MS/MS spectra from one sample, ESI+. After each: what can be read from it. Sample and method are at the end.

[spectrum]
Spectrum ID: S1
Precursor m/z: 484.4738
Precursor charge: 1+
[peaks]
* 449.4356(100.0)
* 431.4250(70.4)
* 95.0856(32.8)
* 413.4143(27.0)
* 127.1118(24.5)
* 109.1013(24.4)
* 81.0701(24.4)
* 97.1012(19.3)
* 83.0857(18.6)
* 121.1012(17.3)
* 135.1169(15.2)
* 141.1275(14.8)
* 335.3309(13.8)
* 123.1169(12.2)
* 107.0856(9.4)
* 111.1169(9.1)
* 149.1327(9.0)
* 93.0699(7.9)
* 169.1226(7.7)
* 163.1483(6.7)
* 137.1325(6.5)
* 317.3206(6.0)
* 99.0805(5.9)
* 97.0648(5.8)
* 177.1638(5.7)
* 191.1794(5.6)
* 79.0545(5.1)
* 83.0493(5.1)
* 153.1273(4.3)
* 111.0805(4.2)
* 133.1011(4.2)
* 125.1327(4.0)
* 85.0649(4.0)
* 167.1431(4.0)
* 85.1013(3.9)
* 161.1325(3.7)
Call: Likely formula C30H58O3 ([M+NH4]+, ion C30H62NO3+). Class: Fatty Acyls. Confidence 0.99. Retention 593 s.
Fragment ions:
  449.4356: C30H57O2+ (H2O + NH3 lost)
  431.4250: C30H55O+ (2 H2O + NH3 lost)
  413.4143: C30H53+ (H9NO3 lost)
  191.1794: C14H23+
  177.1638: C13H21+
  169.1226: C10H17O2+
  163.1483: C12H19+
  153.1273: C10H17O+
  149.1327: C11H17+
  141.1275: C9H17O+
  137.1325: C10H17+
  135.1169: C10H15+
  133.1011: C10H13+
  127.1118: C8H15O+
  125.1327: C9H17+
  123.1169: C9H15+
  121.1012: C9H13+
  111.1169: C8H15+
  111.0805: C7H11O+
  109.1013: C8H13+
  107.0856: C8H11+
  99.0805: C6H11O+
  97.1012: C7H13+
  97.0648: C6H9O+
  95.0856: C7H11+
  93.0699: C7H9+
  85.0649: C5H9O+
  83.0857: C6H11+
  83.0493: C5H7O+
  81.0701: C6H9+
  79.0545: C6H7+

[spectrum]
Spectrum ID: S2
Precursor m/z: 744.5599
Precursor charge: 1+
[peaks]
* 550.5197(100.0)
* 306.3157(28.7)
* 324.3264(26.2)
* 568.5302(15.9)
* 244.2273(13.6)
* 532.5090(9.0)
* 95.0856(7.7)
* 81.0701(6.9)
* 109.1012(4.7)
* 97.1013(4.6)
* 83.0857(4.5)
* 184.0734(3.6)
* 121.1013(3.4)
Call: Likely formula C41H77NO10 ([M+H]+, ion C41H78NO10+). Class: Sphingolipids. Confidence 0.94. Retention 567 s.
Fragment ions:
  568.5302: C35H70NO4+
  550.5197: C35H68NO3+
  532.5090: C35H66NO2+
  324.3264: C21H42NO+
  306.3157: C21H40N+
  244.2273: C14H30NO2+
  109.1012: C8H13+
  97.1013: C7H13+
  95.0856: C7H11+
  83.0857: C6H11+
  81.0701: C6H9+
Chance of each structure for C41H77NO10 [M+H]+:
  CCCCCCCCCCCCC(O)C(=O)NC(COC1OC(C(=O)O)C(O)C(O)C1O)C(O)CCCCCCCCCC1CC1CCCCCC (0.30)
  something else (0.70)

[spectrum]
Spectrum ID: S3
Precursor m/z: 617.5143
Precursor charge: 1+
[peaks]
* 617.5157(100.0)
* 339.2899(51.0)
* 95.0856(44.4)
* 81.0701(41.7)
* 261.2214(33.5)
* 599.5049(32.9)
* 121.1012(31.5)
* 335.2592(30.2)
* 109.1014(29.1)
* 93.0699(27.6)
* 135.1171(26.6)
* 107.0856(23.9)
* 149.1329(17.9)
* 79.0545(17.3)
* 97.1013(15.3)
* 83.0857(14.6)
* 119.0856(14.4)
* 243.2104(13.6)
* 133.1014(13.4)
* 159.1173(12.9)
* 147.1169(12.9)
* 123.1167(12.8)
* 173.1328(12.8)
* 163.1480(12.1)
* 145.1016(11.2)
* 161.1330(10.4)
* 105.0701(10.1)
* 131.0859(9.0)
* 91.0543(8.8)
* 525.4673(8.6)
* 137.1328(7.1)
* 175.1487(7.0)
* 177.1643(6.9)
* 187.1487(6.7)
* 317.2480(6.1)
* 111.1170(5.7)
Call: Best ion formula, uncertain: C39H69O5+. Confidence 0.70. Retention 576 s.
Fragment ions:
  617.5157: C39H69O5+ (precursor)
  599.5049: C39H67O4+ (H2O lost)
  525.4673: C36H61O2+ (C3H8O3 lost)
  339.2899: C21H39O3+
  335.2592: C21H35O3+
  317.2480: C21H33O2+
  261.2214: C18H29O+
  243.2104: C18H27+
  187.1487: C14H19+
  177.1643: C13H21+
  175.1487: C13H19+
  173.1328: C13H17+
  163.1480: C12H19+
  161.1330: C12H17+
  159.1173: C12H15+
  149.1329: C11H17+
  147.1169: C11H15+
  145.1016: C11H13+
  137.1328: C10H17+
  135.1171: C10H15+
  133.1014: C10H13+
  131.0859: C10H11+
  123.1167: C9H15+
  121.1012: C9H13+
  119.0856: C9H11+
  111.1170: C8H15+
  109.1014: C8H13+
  107.0856: C8H11+
  105.0701: C8H9+
  97.1013: C7H13+
  95.0856: C7H11+
  93.0699: C7H9+
  91.0543: C7H7+
  83.0857: C6H11+
  81.0701: C6H9+
  79.0545: C6H7+

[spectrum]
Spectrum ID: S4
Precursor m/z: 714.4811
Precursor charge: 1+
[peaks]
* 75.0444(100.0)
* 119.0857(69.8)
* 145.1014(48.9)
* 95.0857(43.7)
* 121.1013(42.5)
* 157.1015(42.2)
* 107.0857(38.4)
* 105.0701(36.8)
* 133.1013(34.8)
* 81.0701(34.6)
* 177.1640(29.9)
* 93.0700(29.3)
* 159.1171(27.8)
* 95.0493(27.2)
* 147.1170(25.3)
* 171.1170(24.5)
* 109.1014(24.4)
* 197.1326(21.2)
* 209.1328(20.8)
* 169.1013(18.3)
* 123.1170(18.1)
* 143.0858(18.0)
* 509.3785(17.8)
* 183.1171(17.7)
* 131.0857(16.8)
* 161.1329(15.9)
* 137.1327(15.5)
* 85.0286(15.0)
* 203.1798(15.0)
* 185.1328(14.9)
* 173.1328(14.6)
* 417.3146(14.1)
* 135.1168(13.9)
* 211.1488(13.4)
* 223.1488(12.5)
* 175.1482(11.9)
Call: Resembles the [M+NH4]+ spectrum of 3-(Hexopyranosyloxy)-2,6,23-trihydroxyolean-12-en-28-oic acid (CC1(C)CCC2(C(=O)O)CCC3(C)C(=CCC4C5(C)CC(O)C(OC6OC(CO)C(O)C(O)C6O)C(C)(CO)C5C(O)CC43C)C2C1, m/z 684.4317); the precursor differs by +C2H6. So [M+NH4]+ of C38H64O11. The formula is firmer than the structure. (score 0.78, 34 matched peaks). Retention 603 s.
Fragment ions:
  211.1488: C16H19+
  203.1798: C15H23+
  197.1326: C15H17+
  185.1328: C14H17+
  177.1640: C13H21+
  175.1482: C13H19+
  173.1328: C13H17+
  171.1170: C13H15+
  169.1013: C13H13+
  161.1329: C12H17+
  159.1171: C12H15+
  157.1015: C12H13+
  147.1170: C11H15+
  145.1014: C11H13+
  143.0858: C11H11+
  137.1327: C10H17+
  135.1168: C10H15+
  133.1013: C10H13+
  131.0857: C10H11+
  123.1170: C9H15+
  121.1013: C9H13+
  119.0857: C9H11+
  109.1014: C8H13+
  107.0857: C8H11+
  105.0701: C8H9+
  95.0857: C7H11+
  95.0493: C6H7O+
  93.0700: C7H9+
  85.0286: C4H5O2+
  81.0701: C6H9+

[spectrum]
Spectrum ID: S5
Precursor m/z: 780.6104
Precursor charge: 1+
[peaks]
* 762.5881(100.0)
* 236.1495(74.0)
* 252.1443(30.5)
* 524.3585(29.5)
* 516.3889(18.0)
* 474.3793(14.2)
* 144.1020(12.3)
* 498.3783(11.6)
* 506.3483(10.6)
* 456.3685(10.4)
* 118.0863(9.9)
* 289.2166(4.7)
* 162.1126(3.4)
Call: No confident match or formula. Retention 587 s.

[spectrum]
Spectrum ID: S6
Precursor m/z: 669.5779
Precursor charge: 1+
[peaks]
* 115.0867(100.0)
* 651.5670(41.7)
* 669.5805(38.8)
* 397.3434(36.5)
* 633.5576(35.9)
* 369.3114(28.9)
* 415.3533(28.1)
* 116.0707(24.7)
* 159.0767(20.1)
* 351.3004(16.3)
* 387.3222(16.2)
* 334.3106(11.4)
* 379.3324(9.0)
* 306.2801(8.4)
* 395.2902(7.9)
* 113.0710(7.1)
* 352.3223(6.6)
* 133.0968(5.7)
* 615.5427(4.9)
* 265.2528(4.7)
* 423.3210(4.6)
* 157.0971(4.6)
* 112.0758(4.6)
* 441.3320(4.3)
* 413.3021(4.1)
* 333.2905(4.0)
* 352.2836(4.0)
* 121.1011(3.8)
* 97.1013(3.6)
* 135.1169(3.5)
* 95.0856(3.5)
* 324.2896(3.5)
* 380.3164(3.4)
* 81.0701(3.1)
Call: Likely formula C39H76N2O6 ([M+H]+, ion C39H77N2O6+). Confidence 1.00. Retention 615 s.
Fragment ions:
  669.5805: C39H77N2O6+ (precursor)
  651.5670: C39H75N2O5+ (H2O lost)
  633.5576: C39H73N2O4+ (2 H2O lost)
  441.3320: C24H45N2O5+
  415.3533: C23H47N2O4+
  413.3021: C22H41N2O5+
  397.3434: C23H45N2O3+
  387.3222: C21H43N2O4+
  379.3324: C23H43N2O2+
  369.3114: C21H41N2O3+
  352.3223: C22H42NO2+
  351.3004: C21H39N2O2+
  334.3106: C22H40NO+
  333.2905: C21H37N2O+
  306.2801: C20H36NO+
  265.2528: C18H33O+
  159.0767: C6H11N2O3+
  157.0971: C7H13N2O2+
  133.0968: C5H13N2O2+
  116.0707: C5H10NO2+
  115.0867: C5H11N2O+
  113.0710: C5H9N2O+
  112.0758: C6H10NO+

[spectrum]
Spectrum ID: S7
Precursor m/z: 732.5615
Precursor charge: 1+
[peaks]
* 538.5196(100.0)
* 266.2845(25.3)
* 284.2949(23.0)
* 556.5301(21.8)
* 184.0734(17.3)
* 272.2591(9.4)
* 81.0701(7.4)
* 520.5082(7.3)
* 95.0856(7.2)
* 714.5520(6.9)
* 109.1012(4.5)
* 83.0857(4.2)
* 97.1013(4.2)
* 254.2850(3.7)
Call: Likely formula C40H77NO10 ([M+H]+, ion C40H78NO10+). Confidence 0.98. Retention 581 s.
Fragment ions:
  714.5520: C40H76NO9+ (H2O lost)
  556.5301: C34H70NO4+
  538.5196: C34H68NO3+
  520.5082: C34H66NO2+
  284.2949: C18H38NO+
  272.2591: C16H34NO2+
  266.2845: C18H36N+
  184.0734: C9H12O4+•
  109.1012: C8H13+
  97.1013: C7H13+
  95.0856: C7H11+
  83.0857: C6H11+
  81.0701: C6H9+
Chance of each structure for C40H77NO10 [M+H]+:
  CCCCCCCCCCCCCCCC(O)C(COC1OC(C(=O)O)C(O)C(O)C1O)NC(=O)C(O)CCCCCCCCCCCCCC (in silico) (0.20)
  something else (0.80)

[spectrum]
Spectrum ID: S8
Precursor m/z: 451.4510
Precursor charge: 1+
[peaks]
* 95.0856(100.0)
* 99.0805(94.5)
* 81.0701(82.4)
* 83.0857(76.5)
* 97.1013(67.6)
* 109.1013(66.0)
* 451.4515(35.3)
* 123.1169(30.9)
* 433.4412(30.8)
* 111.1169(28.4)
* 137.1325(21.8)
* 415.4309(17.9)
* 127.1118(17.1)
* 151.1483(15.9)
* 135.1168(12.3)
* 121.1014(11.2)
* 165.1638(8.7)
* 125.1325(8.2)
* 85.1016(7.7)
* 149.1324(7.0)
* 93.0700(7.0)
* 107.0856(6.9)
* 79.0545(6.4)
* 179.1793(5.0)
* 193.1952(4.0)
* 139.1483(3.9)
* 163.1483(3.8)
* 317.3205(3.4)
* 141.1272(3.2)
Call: Ion formula C30H59O2+; adduct and structure open. Confidence 0.99. Retention 586 s.
Fragment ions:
  451.4515: C30H59O2+ (precursor)
  433.4412: C30H57O+ (H2O lost)
  415.4309: C30H55+ (2 H2O lost)
  179.1793: C13H23+
  165.1638: C12H21+
  151.1483: C11H19+
  149.1324: C11H17+
  137.1325: C10H17+
  135.1168: C10H15+
  127.1118: C8H15O+
  125.1325: C9H17+
  123.1169: C9H15+
  121.1014: C9H13+
  111.1169: C8H15+
  109.1013: C8H13+
  107.0856: C8H11+
  99.0805: C6H11O+
  97.1013: C7H13+
  95.0856: C7H11+
  93.0700: C7H9+
  85.1016: C6H13+
  83.0857: C6H11+
  81.0701: C6H9+
  79.0545: C6H7+

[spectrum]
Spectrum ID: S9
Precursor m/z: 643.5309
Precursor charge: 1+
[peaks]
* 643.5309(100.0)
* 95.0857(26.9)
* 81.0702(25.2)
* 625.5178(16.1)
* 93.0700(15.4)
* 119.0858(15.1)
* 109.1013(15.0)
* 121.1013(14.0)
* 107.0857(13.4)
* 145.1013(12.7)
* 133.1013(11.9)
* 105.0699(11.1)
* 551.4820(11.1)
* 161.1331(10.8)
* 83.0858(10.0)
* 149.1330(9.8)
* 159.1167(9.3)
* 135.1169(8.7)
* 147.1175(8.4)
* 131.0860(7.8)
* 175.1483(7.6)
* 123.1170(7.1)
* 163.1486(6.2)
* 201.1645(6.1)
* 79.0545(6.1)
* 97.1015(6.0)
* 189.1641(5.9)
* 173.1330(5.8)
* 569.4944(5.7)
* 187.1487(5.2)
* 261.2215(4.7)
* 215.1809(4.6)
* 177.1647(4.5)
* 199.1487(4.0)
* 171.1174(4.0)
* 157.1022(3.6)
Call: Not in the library, but it fragments like DG 36:6 offset by +30.0470 = +C2H6. Formula C41H70O5, [M+H]+. The link is tentative. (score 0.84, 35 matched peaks). Retention 583 s.
Fragment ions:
  643.5309: C41H71O5+ (precursor)
  261.2215: C18H29O+
  201.1645: C15H21+
  199.1487: C15H19+
  189.1641: C14H21+
  187.1487: C14H19+
  177.1647: C13H21+
  175.1483: C13H19+
  173.1330: C13H17+
  171.1174: C13H15+
  163.1486: C12H19+
  161.1331: C12H17+
  159.1167: C12H15+
  157.1022: C12H13+
  149.1330: C11H17+
  147.1175: C11H15+
  145.1013: C11H13+
  135.1169: C10H15+
  133.1013: C10H13+
  131.0860: C10H11+
  123.1170: C9H15+
  121.1013: C9H13+
  119.0858: C9H11+
  109.1013: C8H13+
  107.0857: C8H11+
  105.0699: C8H9+
  97.1015: C7H13+
  95.0857: C7H11+
  93.0700: C7H9+
  83.0858: C6H11+
  81.0702: C6H9+
  79.0545: C6H7+

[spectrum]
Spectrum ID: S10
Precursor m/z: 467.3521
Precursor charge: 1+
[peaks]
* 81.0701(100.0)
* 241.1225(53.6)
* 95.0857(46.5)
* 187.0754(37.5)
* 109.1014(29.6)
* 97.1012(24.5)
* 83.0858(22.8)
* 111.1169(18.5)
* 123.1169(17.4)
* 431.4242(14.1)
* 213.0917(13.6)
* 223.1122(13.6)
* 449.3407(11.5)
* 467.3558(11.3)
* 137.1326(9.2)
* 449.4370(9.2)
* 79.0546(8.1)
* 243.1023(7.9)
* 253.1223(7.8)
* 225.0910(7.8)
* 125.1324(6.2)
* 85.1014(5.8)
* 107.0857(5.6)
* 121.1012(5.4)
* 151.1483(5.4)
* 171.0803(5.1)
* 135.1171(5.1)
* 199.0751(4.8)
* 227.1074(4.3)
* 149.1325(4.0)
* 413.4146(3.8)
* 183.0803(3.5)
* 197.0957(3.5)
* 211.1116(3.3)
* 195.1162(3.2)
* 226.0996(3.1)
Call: Ion formula C31H47O3+; adduct and structure open. Confidence 0.98. Retention 589 s.
Fragment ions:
  467.3558: C31H47O3+ (precursor)
  449.3407: C31H45O2+ (H2O lost)
  253.1223: C17H17O2+
  243.1023: C15H15O3+
  241.1225: C16H17O2+
  227.1074: C15H15O2+
  225.0910: C15H13O2+
  223.1122: C16H15O+
  213.0917: C14H13O2+
  199.0751: C13H11O2+
  187.0754: C12H11O2+
  171.0803: C12H11O+
  151.1483: C11H19+
  137.1326: C10H17+
  135.1171: C10H15+
  125.1324: C9H17+
  123.1169: C9H15+
  121.1012: C9H13+
  111.1169: C8H15+
  109.1014: C8H13+
  107.0857: C8H11+
  97.1012: C7H13+
  95.0857: C7H11+
  85.1014: C6H13+
  83.0858: C6H11+
  81.0701: C6H9+
  79.0546: C6H7+

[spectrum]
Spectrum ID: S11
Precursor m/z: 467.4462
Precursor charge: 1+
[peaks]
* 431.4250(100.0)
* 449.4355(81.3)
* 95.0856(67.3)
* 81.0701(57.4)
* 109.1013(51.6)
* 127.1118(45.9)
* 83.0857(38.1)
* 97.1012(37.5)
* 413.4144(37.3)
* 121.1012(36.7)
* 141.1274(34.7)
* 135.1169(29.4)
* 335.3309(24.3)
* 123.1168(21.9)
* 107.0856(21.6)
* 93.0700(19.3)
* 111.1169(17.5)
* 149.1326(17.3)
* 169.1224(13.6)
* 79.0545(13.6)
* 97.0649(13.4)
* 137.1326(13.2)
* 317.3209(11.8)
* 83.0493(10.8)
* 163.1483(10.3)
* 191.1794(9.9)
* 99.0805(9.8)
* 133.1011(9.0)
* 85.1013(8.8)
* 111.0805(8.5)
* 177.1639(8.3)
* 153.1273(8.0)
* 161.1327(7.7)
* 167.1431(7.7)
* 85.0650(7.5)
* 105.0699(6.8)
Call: Likely formula C30H58O3 ([M+H]+, ion C30H59O3+). Class: Fatty Acyls. Confidence 0.78. Retention 593 s.
Fragment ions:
  449.4355: C30H57O2+ (H2O lost)
  431.4250: C30H55O+ (2 H2O lost)
  413.4144: C30H53+ (3 H2O lost)
  335.3309: C23H43O+
  191.1794: C14H23+
  177.1639: C13H21+
  169.1224: C10H17O2+
  167.1431: C11H19O+
  163.1483: C12H19+
  161.1327: C12H17+
  153.1273: C10H17O+
  149.1326: C11H17+
  141.1274: C9H17O+
  137.1326: C10H17+
  135.1169: C10H15+
  133.1011: C10H13+
  127.1118: C8H15O+
  123.1168: C9H15+
  121.1012: C9H13+
  111.1169: C8H15+
  111.0805: C7H11O+
  109.1013: C8H13+
  107.0856: C8H11+
  105.0699: C8H9+
  99.0805: C6H11O+
  97.1012: C7H13+
  97.0649: C6H9O+
  95.0856: C7H11+
  93.0700: C7H9+
  85.1013: C6H13+
  85.0650: C5H9O+
  83.0857: C6H11+
  83.0493: C5H7O+
  81.0701: C6H9+
  79.0545: C6H7+

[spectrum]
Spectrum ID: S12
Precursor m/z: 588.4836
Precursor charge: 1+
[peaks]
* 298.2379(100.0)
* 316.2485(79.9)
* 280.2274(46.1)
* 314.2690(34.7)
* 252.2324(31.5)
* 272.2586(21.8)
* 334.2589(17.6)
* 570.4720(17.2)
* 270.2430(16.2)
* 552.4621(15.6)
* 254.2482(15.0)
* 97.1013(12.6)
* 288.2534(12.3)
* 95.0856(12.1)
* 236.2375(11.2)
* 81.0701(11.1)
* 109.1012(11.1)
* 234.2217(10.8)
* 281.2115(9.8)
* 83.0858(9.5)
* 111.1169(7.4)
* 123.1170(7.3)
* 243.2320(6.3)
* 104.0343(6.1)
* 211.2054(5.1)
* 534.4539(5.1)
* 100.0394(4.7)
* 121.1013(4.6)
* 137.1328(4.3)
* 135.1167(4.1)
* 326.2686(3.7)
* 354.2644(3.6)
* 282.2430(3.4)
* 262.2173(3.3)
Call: Likely formula C33H65NO7 ([M+H]+, ion C33H66NO7+). Confidence 0.97. Retention 577 s.
Fragment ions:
  570.4720: C33H64NO6+ (H2O lost)
  552.4621: C33H62NO5+ (2 H2O lost)
  534.4539: C33H60NO4+ (3 H2O lost)
  334.2589: C17H36NO5+
  316.2485: C17H34NO4+
  314.2690: C18H36NO3+
  298.2379: C17H32NO3+
  288.2534: C16H34NO3+
  281.2115: C17H29O3+
  280.2274: C17H30NO2+
  272.2586: C16H34NO2+
  270.2430: C16H32NO2+
  254.2482: C16H32NO+
  252.2324: C16H30NO+
  243.2320: C15H31O2+
  236.2375: C16H30N+
  234.2217: C16H28N+
  211.2054: C14H27O+
  137.1328: C10H17+
  135.1167: C10H15+
  123.1170: C9H15+
  121.1013: C9H13+
  111.1169: C8H15+
  109.1012: C8H13+
  104.0343: C3H6NO3+
  100.0394: C4H6NO2+
  97.1013: C7H13+
  95.0856: C7H11+
  83.0858: C6H11+
  81.0701: C6H9+

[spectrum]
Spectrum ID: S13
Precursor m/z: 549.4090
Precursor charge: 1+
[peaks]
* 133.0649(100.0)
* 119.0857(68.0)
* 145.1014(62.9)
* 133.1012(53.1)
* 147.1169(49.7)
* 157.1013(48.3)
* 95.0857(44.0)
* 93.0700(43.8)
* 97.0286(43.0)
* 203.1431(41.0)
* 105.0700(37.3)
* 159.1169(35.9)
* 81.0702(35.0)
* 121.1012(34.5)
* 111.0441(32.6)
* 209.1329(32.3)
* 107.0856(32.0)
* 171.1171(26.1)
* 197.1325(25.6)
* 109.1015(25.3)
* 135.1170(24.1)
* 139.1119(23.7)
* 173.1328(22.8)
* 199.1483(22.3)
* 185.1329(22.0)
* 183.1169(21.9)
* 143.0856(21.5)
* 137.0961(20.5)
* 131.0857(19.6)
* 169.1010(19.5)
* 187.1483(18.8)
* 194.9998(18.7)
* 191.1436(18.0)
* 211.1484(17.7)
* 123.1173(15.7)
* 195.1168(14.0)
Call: Best ion formula, uncertain: C40H53O+. Class: Prenol lipids. Confidence 0.76. Retention 575 s.
Fragment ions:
  211.1484: C16H19+
  209.1329: C16H17+
  203.1431: C14H19O+
  199.1483: C15H19+
  197.1325: C15H17+
  195.1168: C15H15+
  191.1436: C13H19O+
  187.1483: C14H19+
  185.1329: C14H17+
  183.1169: C14H15+
  173.1328: C13H17+
  171.1171: C13H15+
  169.1010: C13H13+
  159.1169: C12H15+
  157.1013: C12H13+
  147.1169: C11H15+
  145.1014: C11H13+
  143.0856: C11H11+
  139.1119: C9H15O+
  137.0961: C9H13O+
  135.1170: C10H15+
  133.1012: C10H13+
  133.0649: C9H9O+
  131.0857: C10H11+
  123.1173: C9H15+
  121.1012: C9H13+
  119.0857: C9H11+
  109.1015: C8H13+
  107.0856: C8H11+
  105.0700: C8H9+
  95.0857: C7H11+
  93.0700: C7H9+
  81.0702: C6H9+

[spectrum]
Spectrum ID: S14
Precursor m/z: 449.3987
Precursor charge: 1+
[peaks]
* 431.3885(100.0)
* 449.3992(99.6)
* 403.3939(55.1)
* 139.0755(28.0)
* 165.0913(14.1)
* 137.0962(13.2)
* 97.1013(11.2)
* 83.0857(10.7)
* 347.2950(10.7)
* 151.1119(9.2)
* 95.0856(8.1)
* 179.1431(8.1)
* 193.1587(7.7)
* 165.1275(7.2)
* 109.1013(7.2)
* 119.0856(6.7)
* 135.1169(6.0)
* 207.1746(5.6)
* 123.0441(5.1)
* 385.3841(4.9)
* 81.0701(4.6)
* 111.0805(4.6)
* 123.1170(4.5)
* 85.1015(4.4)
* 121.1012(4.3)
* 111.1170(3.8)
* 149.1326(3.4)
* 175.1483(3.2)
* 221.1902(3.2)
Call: Ion formula C29H53O3+; adduct and structure open. Confidence 0.91. Retention 572 s.
Fragment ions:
  449.3992: C29H53O3+ (precursor)
  431.3885: C29H51O2+ (H2O lost)
  403.3939: C28H51O+ (CH2O2 lost)
  385.3841: C28H49+ (CH2O2 + H2O lost)
  347.2950: C23H39O2+
  207.1746: C14H23O+
  193.1587: C13H21O+
  179.1431: C12H19O+
  165.1275: C11H17O+
  165.0913: C10H13O2+
  151.1119: C10H15O+
  139.0755: C8H11O2+
  137.0962: C9H13O+
  135.1169: C10H15+
  123.1170: C9H15+
  123.0441: C7H7O2+
  121.1012: C9H13+
  119.0856: C9H11+
  111.0805: C7H11O+
  109.1013: C8H13+
  97.1013: C7H13+
  95.0856: C7H11+
  85.1015: C6H13+
  83.0857: C6H11+
  81.0701: C6H9+

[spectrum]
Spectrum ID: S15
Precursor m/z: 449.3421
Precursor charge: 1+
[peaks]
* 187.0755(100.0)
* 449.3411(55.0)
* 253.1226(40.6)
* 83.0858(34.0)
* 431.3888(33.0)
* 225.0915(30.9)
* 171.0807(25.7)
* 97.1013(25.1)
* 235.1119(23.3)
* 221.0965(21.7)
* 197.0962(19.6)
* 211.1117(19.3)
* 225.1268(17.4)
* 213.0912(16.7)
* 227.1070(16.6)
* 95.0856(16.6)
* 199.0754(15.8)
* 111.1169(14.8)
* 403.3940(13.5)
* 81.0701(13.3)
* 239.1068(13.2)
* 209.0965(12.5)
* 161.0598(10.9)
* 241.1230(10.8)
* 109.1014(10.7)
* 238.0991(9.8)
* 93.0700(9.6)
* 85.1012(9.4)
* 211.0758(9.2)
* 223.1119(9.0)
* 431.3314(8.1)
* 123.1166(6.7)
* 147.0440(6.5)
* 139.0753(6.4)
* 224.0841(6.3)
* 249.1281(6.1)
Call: Best ion formula, uncertain: C31H45O2+. Confidence 0.88. Retention 610 s.
Fragment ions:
  449.3411: C31H45O2+ (precursor)
  431.3314: C31H43O+ (H2O lost)
  253.1226: C17H17O2+
  249.1281: C18H17O+
  241.1230: C16H17O2+
  239.1068: C16H15O2+
  235.1119: C17H15O+
  227.1070: C15H15O2+
  225.1268: C16H17O+
  225.0915: C15H13O2+
  223.1119: C16H15O+
  221.0965: C16H13O+
  213.0912: C14H13O2+
  211.1117: C15H15O+
  211.0758: C14H11O2+
  209.0965: C15H13O+
  199.0754: C13H11O2+
  197.0962: C14H13O+
  187.0755: C12H11O2+
  171.0807: C12H11O+
  161.0598: C10H9O2+
  147.0440: C9H7O2+
  139.0753: C8H11O2+
  123.1166: C9H15+
  111.1169: C8H15+
  109.1014: C8H13+
  97.1013: C7H13+
  95.0856: C7H11+
  93.0700: C7H9+
  85.1012: C6H13+
  83.0858: C6H11+
  81.0701: C6H9+

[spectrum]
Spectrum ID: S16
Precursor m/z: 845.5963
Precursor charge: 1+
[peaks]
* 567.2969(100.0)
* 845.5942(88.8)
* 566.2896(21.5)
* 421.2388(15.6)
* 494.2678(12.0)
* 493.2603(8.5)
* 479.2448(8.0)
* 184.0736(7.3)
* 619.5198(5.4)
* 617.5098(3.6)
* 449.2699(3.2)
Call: No annotation. Retention 615 s.

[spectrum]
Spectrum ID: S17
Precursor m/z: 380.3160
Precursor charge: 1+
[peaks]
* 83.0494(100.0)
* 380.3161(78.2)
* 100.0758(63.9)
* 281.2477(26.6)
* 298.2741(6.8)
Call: Ion formula C23H42NO3+; adduct and structure open. Confidence 0.99. Retention 582 s.
Fragment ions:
  380.3161: C23H42NO3+ (precursor)
  298.2741: C18H36NO2+ (C5H6O lost)
  281.2477: C18H33O2+ (C5H9NO lost)
  100.0758: C5H10NO+
  83.0494: C5H7O+

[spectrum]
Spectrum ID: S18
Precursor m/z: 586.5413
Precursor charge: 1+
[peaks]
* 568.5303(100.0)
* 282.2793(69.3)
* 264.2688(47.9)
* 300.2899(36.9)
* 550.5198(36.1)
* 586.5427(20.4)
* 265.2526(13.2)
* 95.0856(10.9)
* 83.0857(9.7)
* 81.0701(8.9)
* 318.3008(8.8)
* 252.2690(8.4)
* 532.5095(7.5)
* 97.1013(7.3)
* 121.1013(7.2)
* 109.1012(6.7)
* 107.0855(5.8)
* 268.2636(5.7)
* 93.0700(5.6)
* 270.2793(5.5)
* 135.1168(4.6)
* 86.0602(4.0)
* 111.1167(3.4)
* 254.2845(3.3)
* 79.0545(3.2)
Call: Lipid Cer 35:0;O4 (C35H71NO5, [M+H]+); chains and positions are not fixed. Confidence 0.92. Retention 611 s.
Fragment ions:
  586.5427: C35H72NO5+ (precursor)
  568.5303: C35H70NO4+ (H2O lost)
  550.5198: C35H68NO3+ (2 H2O lost)
  532.5095: C35H66NO2+ (3 H2O lost)
  318.3008: C18H40NO3+
  300.2899: C18H38NO2+
  282.2793: C18H36NO+
  270.2793: C17H36NO+
  268.2636: C17H34NO+
  265.2526: C18H33O+
  264.2688: C18H34N+
  252.2690: C17H34N+
  135.1168: C10H15+
  121.1013: C9H13+
  109.1012: C8H13+
  107.0855: C8H11+
  97.1013: C7H13+
  95.0856: C7H11+
  93.0700: C7H9+
  86.0602: C4H8NO+
  83.0857: C6H11+
  81.0701: C6H9+

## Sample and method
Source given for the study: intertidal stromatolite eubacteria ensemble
Instrument: Q Exactive
Preparation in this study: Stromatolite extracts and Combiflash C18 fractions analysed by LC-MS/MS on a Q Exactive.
Flag: 7
Material: stromatolite
Setting: intertidal pool
Study: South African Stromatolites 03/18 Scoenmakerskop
